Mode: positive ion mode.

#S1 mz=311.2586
1) 81.0694[76] C6H9+
2) 83.0837[23]
3) 95.0856[100] C7H11+
4) 107.0866[18] C8H11+
5) 109.1011[33] C8H13+
6) 121.1012[16] C9H13+
7) 123.1147[14]
8) 135.1159[23] C10H15+
9) 137.1330[20] C10H17+
10) 311.2567[36] precursor
Interpretation: Ion formula C19H35O3+; adduct and structure open. Class: Fatty Acyls. RT 6.1 min.

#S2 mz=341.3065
1) 81.0697[36] C6H9+
2) 93.0692[24] C7H9+
3) 95.0844[58] C7H11+
4) 109.1012[39] C8H13+
5) 121.1017[35] C9H13+
6) 135.1179[59] C10H15+
7) 149.1324[24] C11H17+
8) 287.2737[52] C21H35+ (3 H2O lost)
9) 305.2841[37] C21H37O+ (2 H2O lost)
10) 323.2965[100] C21H39O2+ (H2O lost)
Interpretation: Ion formula C21H41O3+; adduct and structure open. RT 6.5 min.

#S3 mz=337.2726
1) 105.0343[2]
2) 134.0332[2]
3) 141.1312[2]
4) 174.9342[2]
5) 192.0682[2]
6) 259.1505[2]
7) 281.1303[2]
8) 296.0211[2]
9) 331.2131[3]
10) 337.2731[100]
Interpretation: Unassigned. RT 6.6 min.

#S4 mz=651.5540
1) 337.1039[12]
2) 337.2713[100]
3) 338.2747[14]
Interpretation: Ion formula C38H76NaO6+; adduct and structure open. Class: Fatty Acyls. RT 6.6 min.

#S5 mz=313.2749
1) 81.0689[100] C6H9+
2) 83.0850[45] C6H11+
3) 85.0983[17]
4) 95.0849[65] C7H11+
5) 97.1002[48] C7H13+
6) 109.1024[62] C8H13+
7) 123.1161[32] C9H15+
8) 153.1614[18]
9) 235.2432[20] C17H31+ (C2H6O3 lost)
10) 311.2561[60]
Interpretation: Ion formula C19H37O3+; adduct and structure open. RT 6.8 min.

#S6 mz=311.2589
1) 81.0697[62] C6H9+
2) 83.0844[20] C6H11+
3) 93.0690[26] C7H9+
4) 95.0855[100] C7H11+
5) 109.1016[56] C8H13+
6) 121.1010[53] C9H13+
7) 123.1156[22] C9H15+
8) 135.1168[21] C10H15+
9) 149.1333[17] C11H17+
10) 233.2269[38] C17H29+ (C2H6O3 lost)
Interpretation: Ion formula C19H35O3+; adduct and structure open. Class: Fatty Acyls. RT 6.8 min.

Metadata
Sample origin: Homo sapiens
Mass spectrometer: impact
Sample: extract: ethanol-water (9:1); material: feces; method: C18 reverse phase, ESI positive, Maxis Impact HD; clinical group: healthy; time: day 0
Project: Malawi Legume Study
Tags: Stool, metabolomics
MassIVE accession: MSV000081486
